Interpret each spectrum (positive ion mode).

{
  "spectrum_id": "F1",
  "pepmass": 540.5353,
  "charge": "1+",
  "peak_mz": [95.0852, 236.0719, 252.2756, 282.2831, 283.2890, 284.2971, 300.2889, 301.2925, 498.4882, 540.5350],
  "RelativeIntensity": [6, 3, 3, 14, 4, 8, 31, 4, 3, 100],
  "annotation": ["C7H11+", "", "", "", "", "C18H38NO+", "C18H38NO2+", "", "C31H64NO3+ (loss of C3H6)", "C34H70NO3+ precursor"]
}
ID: Ion formula C34H70NO3+; adduct and structure open. Observed at 9.0 min.

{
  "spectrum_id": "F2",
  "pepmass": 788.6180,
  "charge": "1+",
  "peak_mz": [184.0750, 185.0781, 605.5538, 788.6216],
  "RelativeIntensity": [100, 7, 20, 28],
  "annotation": ["", "", "C39H73O4+", "C44H87NO8P+ precursor"]
}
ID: [M+H]+ of PC 36:1, C44H86NO8P (rule-based lipid annotation). Observed at 9.2 min.

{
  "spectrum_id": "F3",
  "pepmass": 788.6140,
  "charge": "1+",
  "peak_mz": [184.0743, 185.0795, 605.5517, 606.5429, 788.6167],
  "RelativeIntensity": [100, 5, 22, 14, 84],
  "annotation": ["", "", "C39H73O4+", "", "C44H87NO8P+ precursor"]
}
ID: Lipid: PC 36:1 (C44H86NO8P, [M+H]+). Observed at 9.4 min.

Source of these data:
Acquired on: maXis
Sample: run type: blank
Study: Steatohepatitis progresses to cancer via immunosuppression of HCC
Keywords: HCC, NAFLD, NASH
Repository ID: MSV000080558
